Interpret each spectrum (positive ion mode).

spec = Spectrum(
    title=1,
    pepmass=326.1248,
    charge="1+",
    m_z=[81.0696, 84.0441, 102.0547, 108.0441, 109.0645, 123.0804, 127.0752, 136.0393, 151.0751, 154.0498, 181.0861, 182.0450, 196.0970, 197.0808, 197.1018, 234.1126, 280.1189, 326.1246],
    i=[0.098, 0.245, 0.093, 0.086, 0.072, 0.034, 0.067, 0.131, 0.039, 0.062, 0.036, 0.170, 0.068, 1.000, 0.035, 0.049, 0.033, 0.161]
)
Likely formula C15H19NO7 ([M+H]+, ion C15H20NO7+). Class: Carboxylic acids and derivatives. Confidence 0.95. Elutes at 5.4 min.
Fragment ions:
  81.0696 C6H9+
  84.0441 C4H6NO+
  102.0547 C4H8NO2+
  108.0441 C6H6NO+
  109.0645 C7H9O+
  127.0752 C7H11O2+ (C8H9NO5 lost)
  136.0393 C7H6NO2+ (C8H14O5 lost)
  154.0498 C7H8NO3+ (C8H12O4 lost)
  182.0450 C8H8NO4+ (C7H12O3 lost)
  196.0970 C10H14NO3+ (C5H6O4 lost)
  197.0808 C10H13O4+ (C5H7NO3 lost)
  234.1126 C13H16NO3+ (C2H4O4 lost)
  326.1246 C15H20NO7+ precursor

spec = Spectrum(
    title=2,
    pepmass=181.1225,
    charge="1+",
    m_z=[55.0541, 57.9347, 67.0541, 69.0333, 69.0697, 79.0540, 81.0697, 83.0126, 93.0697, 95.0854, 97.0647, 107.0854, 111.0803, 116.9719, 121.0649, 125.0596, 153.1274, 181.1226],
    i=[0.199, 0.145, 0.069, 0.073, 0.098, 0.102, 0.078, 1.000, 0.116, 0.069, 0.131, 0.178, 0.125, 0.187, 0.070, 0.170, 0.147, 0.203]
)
The ion is C11H17O2+. Confidence 0.99. Elutes at 5.4 min.
Fragment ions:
  55.0541 C4H7+ (C7H10O2 lost)
  67.0541 C5H7+ (C6H10O2 lost)
  69.0333 C4H5O+ (C7H12O lost)
  69.0697 C5H9+ (C6H8O2 lost)
  79.0540 C6H7+ (C5H10O2 lost)
  81.0697 C6H9+ (C5H8O2 lost)
  83.0126 C4H3O2+ (C7H14 lost)
  93.0697 C7H9+ (C4H8O2 lost)
  95.0854 C7H11+ (C4H6O2 lost)
  97.0647 C6H9O+ (C5H8O lost)
  107.0854 C8H11+ (C3H6O2 lost)
  111.0803 C7H11O+ (C4H6O lost)
  121.0649 C8H9O+ (C3H8O lost)
  125.0596 C7H9O2+ (C4H8 lost)
  153.1274 C10H17O+ (CO lost)
  181.1226 C11H17O2+ precursor

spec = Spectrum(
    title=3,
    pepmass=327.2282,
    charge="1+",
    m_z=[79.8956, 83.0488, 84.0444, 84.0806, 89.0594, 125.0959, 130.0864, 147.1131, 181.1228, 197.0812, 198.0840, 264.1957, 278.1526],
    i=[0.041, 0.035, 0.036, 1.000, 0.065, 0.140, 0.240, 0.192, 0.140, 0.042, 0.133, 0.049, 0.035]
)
The ion is C17H31N2O4+. Confidence 0.99. Elutes at 5.4 min.
Fragment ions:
  84.0806 C5H10N+
  125.0959 C8H13O+
  130.0864 C6H12NO2+ (C11H19NO2 lost)
  147.1131 C6H15N2O2+ (C11H16O2 lost)
  181.1228 C11H17O2+ (C6H14N2O2 lost)
  197.0812 C10H13O4+ (C7H18N2 lost)
  264.1957 C16H26NO2+ (CH5NO2 lost)

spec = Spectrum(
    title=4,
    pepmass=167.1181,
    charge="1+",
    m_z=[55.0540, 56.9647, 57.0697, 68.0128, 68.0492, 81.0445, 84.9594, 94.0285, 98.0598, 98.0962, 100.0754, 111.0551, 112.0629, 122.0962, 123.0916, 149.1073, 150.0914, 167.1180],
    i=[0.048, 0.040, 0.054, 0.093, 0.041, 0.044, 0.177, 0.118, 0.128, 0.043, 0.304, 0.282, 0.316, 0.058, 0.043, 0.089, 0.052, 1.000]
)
The ion is C9H15N2O+. Confidence 0.96. Elutes at 5.5 min.
Fragment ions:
  55.0540 C4H7+ (C5H8N2O lost)
  57.0697 C4H9+ (C5H6N2O lost)
  68.0128 C3H2NO+ (C6H13N lost)
  68.0492 C4H6N+ (C5H9NO lost)
  81.0445 C4H5N2+ (C5H10O lost)
  94.0285 C5H4NO+ (C4H11N lost)
  98.0598 C5H8NO+ (C4H7N lost)
  98.0962 C6H12N+ (C3H3NO lost)
  100.0754 C5H10NO+ (C4H5N lost)
  111.0551 C5H7N2O+ (C4H8 lost)
  122.0962 C8H12N+ (CH3NO lost)
  123.0916 C7H11N2+ (C2H4O lost)
  149.1073 C9H13N2+ (H2O lost)
  150.0914 C9H12NO+ (NH3 lost)
  167.1180 C9H15N2O+ precursor

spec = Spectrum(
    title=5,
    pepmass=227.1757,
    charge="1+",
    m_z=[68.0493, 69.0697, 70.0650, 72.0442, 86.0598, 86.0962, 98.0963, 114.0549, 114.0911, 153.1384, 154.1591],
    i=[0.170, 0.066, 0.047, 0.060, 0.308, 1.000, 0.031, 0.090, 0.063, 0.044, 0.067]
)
Likely formula C12H22N2O2 ([M+H]+, ion C12H23N2O2+). Class: Carboxylic acids and derivatives. Confidence 0.90. Elutes at 5.5 min.
Fragment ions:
  68.0493 C4H6N+ (C8H17NO2 lost)
  69.0697 C5H9+ (C7H14N2O2 lost)
  70.0650 C4H8N+ (C8H15NO2 lost)
  72.0442 C3H6NO+ (C9H17NO lost)
  86.0598 C4H8NO+ (C8H15NO lost)
  86.0962 C5H12N+ (C7H11NO2 lost)
  114.0549 C5H8NO2+ (C7H15N lost)
  114.0911 C6H12NO+ (C6H11NO lost)
  153.1384 C9H17N2+ (C3H6O2 lost)
  154.1591 C10H20N+ (C2H3NO2 lost)
Structure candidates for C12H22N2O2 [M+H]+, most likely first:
  Cyclo(L-leucyl-leucyl), CC(C)CC1NC(=O)C(CC(C)C)NC1=O: 0.48
  Cyclo-(Leu-Ile), CCC(C)C1N=C(O)C(CC(C)C)N=C1O: 0.04
  something else: 0.48

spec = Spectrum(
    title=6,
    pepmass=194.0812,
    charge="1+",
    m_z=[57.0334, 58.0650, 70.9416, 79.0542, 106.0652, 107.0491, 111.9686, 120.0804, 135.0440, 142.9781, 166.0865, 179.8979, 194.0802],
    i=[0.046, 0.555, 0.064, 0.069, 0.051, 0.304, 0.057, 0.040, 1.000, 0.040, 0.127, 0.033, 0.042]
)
The ion is C10H12NO3+. Confidence 0.99. Elutes at 5.7 min.
Fragment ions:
  57.0334 C3H5O+ (C7H7NO2 lost)
  58.0650 C3H8N+ (C7H4O3 lost)
  79.0542 C6H7+ (C4H5NO3 lost)
  106.0652 C7H8N+ (C3H4O3 lost)
  107.0491 C7H7O+ (C3H5NO2 lost)
  120.0804 C8H10N+ (C2H2O3 lost)
  135.0440 C8H7O2+ (C2H5NO lost)
  166.0865 C9H12NO2+ (CO lost)
  194.0802 C10H12NO3+ precursor
Structure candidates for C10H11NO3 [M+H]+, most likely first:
  Phenylacetylglycine, O=C(O)CNC(=O)Cc1ccccc1: 0.11
  something else: 0.89

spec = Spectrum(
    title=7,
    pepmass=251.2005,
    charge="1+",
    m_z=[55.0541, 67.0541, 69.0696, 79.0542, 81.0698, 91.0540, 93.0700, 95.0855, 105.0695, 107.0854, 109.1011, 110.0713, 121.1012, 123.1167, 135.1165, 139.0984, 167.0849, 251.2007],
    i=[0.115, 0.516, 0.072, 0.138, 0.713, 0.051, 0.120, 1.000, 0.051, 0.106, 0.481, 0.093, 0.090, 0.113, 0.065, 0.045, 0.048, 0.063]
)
The ion is C16H27O2+. Class: Fatty Acyls. Confidence 1.00. Elutes at 5.7 min.
Fragment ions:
  55.0541 C4H7+ (C12H20O2 lost)
  67.0541 C5H7+ (C11H20O2 lost)
  69.0696 C5H9+ (C11H18O2 lost)
  79.0542 C6H7+ (C10H20O2 lost)
  81.0698 C6H9+ (C10H18O2 lost)
  91.0540 C7H7+ (C9H20O2 lost)
  93.0700 C7H9+ (C9H18O2 lost)
  95.0855 C7H11+ (C9H16O2 lost)
  105.0695 C8H9+ (C8H18O2 lost)
  107.0854 C8H11+ (C8H16O2 lost)
  109.1011 C8H13+ (C8H14O2 lost)
  121.1012 C9H13+ (C7H14O2 lost)
  123.1167 C9H15+ (C7H12O2 lost)
  135.1165 C10H15+ (C6H12O2 lost)
  251.2007 C16H27O2+ precursor

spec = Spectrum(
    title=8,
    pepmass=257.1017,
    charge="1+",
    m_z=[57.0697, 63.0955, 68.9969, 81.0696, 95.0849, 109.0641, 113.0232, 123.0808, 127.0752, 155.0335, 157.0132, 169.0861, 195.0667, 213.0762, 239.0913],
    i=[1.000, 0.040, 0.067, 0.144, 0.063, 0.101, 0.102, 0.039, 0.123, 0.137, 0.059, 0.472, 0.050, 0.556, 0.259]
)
Likely formula C12H16O6 ([M+H]+, ion C12H17O6+). Confidence 0.96. Elutes at 5.7 min.
Fragment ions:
  57.0697 C4H9+
  68.9969 C3HO2+ (C9H16O4 lost)
  81.0696 C6H9+ (C6H8O6 lost)
  95.0849 C7H11+ (C5H6O6 lost)
  109.0641 C7H9O+ (C5H8O5 lost)
  113.0232 C5H5O3+ (C7H12O3 lost)
  127.0752 C7H11O2+ (C5H6O4 lost)
  155.0335 C7H7O4+ (C5H10O2 lost)
  157.0132 C6H5O5+ (C6H12O lost)
  169.0861 C9H13O3+ (C3H4O3 lost)
  213.0762 C10H13O5+ (C2H4O lost)
  239.0913 C12H15O5+ (H2O lost)

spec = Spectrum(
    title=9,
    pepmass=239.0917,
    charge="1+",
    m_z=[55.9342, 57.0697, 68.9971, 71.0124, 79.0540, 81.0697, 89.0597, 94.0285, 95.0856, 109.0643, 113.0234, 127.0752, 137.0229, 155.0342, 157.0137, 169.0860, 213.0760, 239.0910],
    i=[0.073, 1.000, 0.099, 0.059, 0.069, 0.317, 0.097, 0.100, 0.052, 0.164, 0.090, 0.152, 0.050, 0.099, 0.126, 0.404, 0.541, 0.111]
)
The ion is C12H15O5+. Confidence 0.98. Elutes at 5.7 min.
Fragment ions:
  57.0697 C4H9+ (C8H6O5 lost)
  68.9971 C3HO2+ (C9H14O3 lost)
  71.0124 C3H3O2+ (C9H12O3 lost)
  79.0540 C6H7+ (C6H8O5 lost)
  81.0697 C6H9+ (C6H6O5 lost)
  89.0597 C4H9O2+ (C8H6O3 lost)
  95.0856 C7H11+ (C5H4O5 lost)
  109.0643 C7H9O+ (C5H6O4 lost)
  113.0234 C5H5O3+ (C7H10O2 lost)
  127.0752 C7H11O2+ (C5H4O3 lost)
  137.0229 C7H5O3+ (C5H10O2 lost)
  155.0342 C7H7O4+ (C5H8O lost)
  157.0137 C6H5O5+ (C6H10 lost)
  169.0860 C9H13O3+ (C3H2O2 lost)
  213.0760 C10H13O5+ (C2H2 lost)
  239.0910 C12H15O5+ precursor

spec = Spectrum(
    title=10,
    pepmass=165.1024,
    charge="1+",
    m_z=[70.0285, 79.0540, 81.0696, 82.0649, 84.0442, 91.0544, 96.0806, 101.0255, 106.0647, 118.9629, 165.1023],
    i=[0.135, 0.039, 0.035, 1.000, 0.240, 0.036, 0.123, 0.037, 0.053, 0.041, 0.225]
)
The ion is C9H13N2O+. Confidence 0.99. Elutes at 5.7 min.
Fragment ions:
  70.0285 C3H4NO+ (C6H9N lost)
  82.0649 C5H8N+ (C4H5NO lost)
  84.0442 C4H6NO+ (C5H7N lost)
  96.0806 C6H10N+ (C3H3NO lost)
  106.0647 C7H8N+ (C2H5NO lost)
  165.1023 C9H13N2O+ precursor

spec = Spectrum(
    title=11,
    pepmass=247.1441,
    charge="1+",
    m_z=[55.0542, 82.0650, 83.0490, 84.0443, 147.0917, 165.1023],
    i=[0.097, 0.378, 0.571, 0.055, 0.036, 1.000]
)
The ion is C14H19N2O2+. Confidence 0.99. Elutes at 5.7 min.
Fragment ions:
  55.0542 C4H7+ (C10H12N2O2 lost)
  82.0650 C5H8N+ (C9H11NO2 lost)
  83.0490 C5H7O+ (C9H12N2O lost)
  84.0443 C4H6NO+ (C10H13NO lost)
  165.1023 C9H13N2O+ (C5H6O lost)

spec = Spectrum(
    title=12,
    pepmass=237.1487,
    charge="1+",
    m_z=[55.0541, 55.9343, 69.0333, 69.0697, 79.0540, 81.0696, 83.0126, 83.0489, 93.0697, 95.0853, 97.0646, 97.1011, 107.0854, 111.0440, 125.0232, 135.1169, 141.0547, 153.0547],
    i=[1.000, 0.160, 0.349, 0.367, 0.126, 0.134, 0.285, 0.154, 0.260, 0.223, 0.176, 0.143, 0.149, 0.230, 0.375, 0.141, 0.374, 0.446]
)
The ion is C14H21O3+. Confidence 1.00. Elutes at 5.8 min.
Fragment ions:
  55.0541 C4H7+ (C10H14O3 lost)
  69.0333 C4H5O+ (C10H16O2 lost)
  69.0697 C5H9+ (C9H12O3 lost)
  79.0540 C6H7+ (C8H14O3 lost)
  81.0696 C6H9+ (C8H12O3 lost)
  83.0126 C4H3O2+ (C10H18O lost)
  83.0489 C5H7O+ (C9H14O2 lost)
  93.0697 C7H9+ (C7H12O3 lost)
  95.0853 C7H11+ (C7H10O3 lost)
  97.0646 C6H9O+ (C8H12O2 lost)
  97.1011 C7H13+ (C7H8O3 lost)
  107.0854 C8H11+ (C6H10O3 lost)
  111.0440 C6H7O2+ (C8H14O lost)
  125.0232 C6H5O3+ (C8H16 lost)
  135.1169 C10H15+ (C4H6O3 lost)
  141.0547 C7H9O3+ (C7H12 lost)
  153.0547 C8H9O3+ (C6H12 lost)

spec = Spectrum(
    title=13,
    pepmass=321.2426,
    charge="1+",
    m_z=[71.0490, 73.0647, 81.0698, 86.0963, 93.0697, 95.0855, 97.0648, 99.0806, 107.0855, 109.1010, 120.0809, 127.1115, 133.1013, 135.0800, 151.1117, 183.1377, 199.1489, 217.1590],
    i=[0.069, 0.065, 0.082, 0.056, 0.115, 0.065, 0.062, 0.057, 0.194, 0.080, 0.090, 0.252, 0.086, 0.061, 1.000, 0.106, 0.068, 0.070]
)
The ion is C20H33O3+. Confidence 1.00. Elutes at 5.8 min.
Fragment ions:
  71.0490 C4H7O+
  73.0647 C4H9O+
  81.0698 C6H9+
  93.0697 C7H9+
  95.0855 C7H11+
  97.0648 C6H9O+
  99.0806 C6H11O+
  107.0855 C8H11+
  109.1010 C8H13+
  127.1115 C8H15O+ (C12H18O2 lost)
  133.1013 C10H13+ (C10H20O3 lost)
  135.0800 C9H11O+ (C11H22O2 lost)
  151.1117 C10H15O+ (C10H18O2 lost)
  183.1377 C11H19O2+ (C9H14O lost)
  217.1590 C15H21O+ (C5H12O2 lost)

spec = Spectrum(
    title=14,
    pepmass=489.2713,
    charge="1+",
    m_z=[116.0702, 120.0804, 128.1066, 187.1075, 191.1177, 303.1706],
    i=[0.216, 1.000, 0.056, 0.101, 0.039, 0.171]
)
Likely formula C25H36N4O6 ([M+H]+, ion C25H37N4O6+). Class: Polypeptides. Confidence 1.00. Elutes at 5.8 min.
Fragment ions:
  116.0702 C5H10NO2+
  120.0804 C8H10N+
  128.1066 C7H14NO+
  187.1075 C8H15N2O3+
  303.1706 C17H23N2O3+ (C8H14N2O3 lost)
Structure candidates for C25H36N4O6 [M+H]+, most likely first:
  CC(=O)NC(CC(C)C)C(=O)NC(Cc1ccccc1)C(=O)NC(C)C(=O)N1CCCC1C(=O)O (in silico): 0.09
  CCC(C)C(NC(C)=O)C(=O)NC(Cc1ccccc1)C(=O)NC(C)C(=O)N1CCCC1C(=O)O (in silico): 0.05
  something else: 0.86

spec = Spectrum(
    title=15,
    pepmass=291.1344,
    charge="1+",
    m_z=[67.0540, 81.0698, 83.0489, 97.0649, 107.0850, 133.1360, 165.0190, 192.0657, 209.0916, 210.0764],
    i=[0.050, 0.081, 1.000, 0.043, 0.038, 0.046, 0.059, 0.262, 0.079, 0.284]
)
Ion formula probably C15H19N2O4+. Confidence 0.61. Elutes at 5.8 min.
Fragment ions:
  67.0540 C5H7+
  81.0698 C6H9+
  83.0489 C5H7O+
  97.0649 C6H9O+ (C9H10N2O3 lost)
  165.0190 C8H5O4+ (C7H14N2 lost)
  192.0657 C10H10NO3+ (C5H9NO lost)
  209.0916 C10H13N2O3+ (C5H6O lost)
  210.0764 C10H12NO4+ (C5H7N lost)

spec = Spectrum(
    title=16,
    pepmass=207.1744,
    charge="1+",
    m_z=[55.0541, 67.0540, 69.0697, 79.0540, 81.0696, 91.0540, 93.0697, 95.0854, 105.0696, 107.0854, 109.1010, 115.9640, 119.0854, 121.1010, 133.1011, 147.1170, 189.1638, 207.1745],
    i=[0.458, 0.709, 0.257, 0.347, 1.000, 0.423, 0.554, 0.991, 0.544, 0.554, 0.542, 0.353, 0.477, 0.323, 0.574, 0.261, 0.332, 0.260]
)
The ion is C14H23O+. Confidence 1.00. Elutes at 5.9 min.
Fragment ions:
  55.0541 C4H7+ (C10H16O lost)
  67.0540 C5H7+ (C9H16O lost)
  69.0697 C5H9+ (C9H14O lost)
  79.0540 C6H7+ (C8H16O lost)
  81.0696 C6H9+ (C8H14O lost)
  91.0540 C7H7+ (C7H16O lost)
  93.0697 C7H9+ (C7H14O lost)
  95.0854 C7H11+ (C7H12O lost)
  105.0696 C8H9+ (C6H14O lost)
  107.0854 C8H11+ (C6H12O lost)
  109.1010 C8H13+ (C6H10O lost)
  119.0854 C9H11+ (C5H12O lost)
  121.1010 C9H13+ (C5H10O lost)
  133.1011 C10H13+ (C4H10O lost)
  147.1170 C11H15+ (C3H8O lost)
  189.1638 C14H21+ (H2O lost)
  207.1745 C14H23O+ precursor

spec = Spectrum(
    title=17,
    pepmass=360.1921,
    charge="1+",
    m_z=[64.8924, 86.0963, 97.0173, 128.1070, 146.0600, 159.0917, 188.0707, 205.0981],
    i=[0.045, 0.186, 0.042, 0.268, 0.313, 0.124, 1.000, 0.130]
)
Likely formula C19H25N3O4 ([M+H]+, ion C19H26N3O4+). Class: Carboxylic acids and derivatives. Confidence 1.00. Elutes at 5.9 min.
Fragment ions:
  86.0963 C5H12N+
  128.1070 C7H14NO+
  146.0600 C9H8NO+
  159.0917 C10H11N2+
  188.0707 C11H10NO2+ (C8H16N2O2 lost)

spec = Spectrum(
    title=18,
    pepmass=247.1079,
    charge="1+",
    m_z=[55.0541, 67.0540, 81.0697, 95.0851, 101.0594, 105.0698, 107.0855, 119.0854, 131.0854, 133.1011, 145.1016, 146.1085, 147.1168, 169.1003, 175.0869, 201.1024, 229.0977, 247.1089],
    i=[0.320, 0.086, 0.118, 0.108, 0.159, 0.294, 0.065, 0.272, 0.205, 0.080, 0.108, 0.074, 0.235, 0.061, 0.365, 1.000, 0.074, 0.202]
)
Likely formula C13H14N2O3 ([M+H]+, ion C13H15N2O3+). Confidence 0.86. Elutes at 6.1 min.
Fragment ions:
  55.0541 C4H7+ (C9H8N2O3 lost)
  67.0540 C5H7+ (C8H8N2O3 lost)
  81.0697 C6H9+ (C7H6N2O3 lost)
  95.0851 C7H11+ (C6H4N2O3 lost)
  101.0594 C5H9O2+ (C8H6N2O lost)
  105.0698 C8H9+ (C5H6N2O3 lost)
  107.0855 C8H11+ (C5H4N2O3 lost)
  119.0854 C9H11+ (C4H4N2O3 lost)
  131.0854 C10H11+ (C3H4N2O3 lost)
  133.1011 C10H13+ (C3H2N2O3 lost)
  145.1016 C11H13+ (C2H2N2O3 lost)
  147.1168 C11H15+ (C2N2O3 lost)
  175.0869 C10H11N2O+ (C3H4O2 lost)
  201.1024 C12H13N2O+ (CH2O2 lost)
  229.0977 C13H13N2O2+ (H2O lost)
  247.1089 C13H15N2O3+ precursor

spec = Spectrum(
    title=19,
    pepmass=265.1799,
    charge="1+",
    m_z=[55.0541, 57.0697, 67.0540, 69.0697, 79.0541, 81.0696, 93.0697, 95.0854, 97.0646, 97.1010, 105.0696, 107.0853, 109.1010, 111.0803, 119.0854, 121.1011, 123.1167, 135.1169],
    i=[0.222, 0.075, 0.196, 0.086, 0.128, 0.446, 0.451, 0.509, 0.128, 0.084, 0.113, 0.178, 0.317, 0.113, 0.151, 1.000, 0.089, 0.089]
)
The ion is C16H25O3+. Confidence 1.00. Elutes at 6.1 min.
Fragment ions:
  55.0541 C4H7+
  57.0697 C4H9+
  67.0540 C5H7+ (C11H18O3 lost)
  69.0697 C5H9+ (C11H16O3 lost)
  79.0541 C6H7+ (C10H18O3 lost)
  81.0696 C6H9+ (C10H16O3 lost)
  93.0697 C7H9+ (C9H16O3 lost)
  95.0854 C7H11+ (C9H14O3 lost)
  97.0646 C6H9O+ (C10H16O2 lost)
  97.1010 C7H13+ (C9H12O3 lost)
  105.0696 C8H9+ (C8H16O3 lost)
  107.0853 C8H11+ (C8H14O3 lost)
  109.1010 C8H13+ (C8H12O3 lost)
  111.0803 C7H11O+ (C9H14O2 lost)
  119.0854 C9H11+ (C7H14O3 lost)
  121.1011 C9H13+ (C7H12O3 lost)
  123.1167 C9H15+ (C7H10O3 lost)
  135.1169 C10H15+ (C6H10O3 lost)

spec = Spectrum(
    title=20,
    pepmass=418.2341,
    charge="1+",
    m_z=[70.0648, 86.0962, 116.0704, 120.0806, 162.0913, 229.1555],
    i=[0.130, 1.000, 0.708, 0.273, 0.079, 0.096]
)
Likely formula C22H31N3O5 ([M+H]+, ion C22H32N3O5+). Confidence 0.95. Elutes at 6.1 min.
Fragment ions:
  70.0648 C4H8N+
  86.0962 C5H12N+
  116.0704 C5H10NO2+
  120.0806 C8H10N+
  162.0913 C10H12NO+
  229.1555 C11H21N2O3+ (C11H11NO2 lost)
Structure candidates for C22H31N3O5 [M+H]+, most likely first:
  CC(=O)NC(Cc1ccccc1)C(=O)NC(CC(C)C)C(=O)N1CCCC1C(=O)O (in silico): 0.10
  something else: 0.90

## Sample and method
Organism: Amycolatopsis japonicum
Instrument: Orbitrap ID-X
Preparation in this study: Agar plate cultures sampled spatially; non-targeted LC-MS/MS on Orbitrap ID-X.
Setting: agar plate
Title: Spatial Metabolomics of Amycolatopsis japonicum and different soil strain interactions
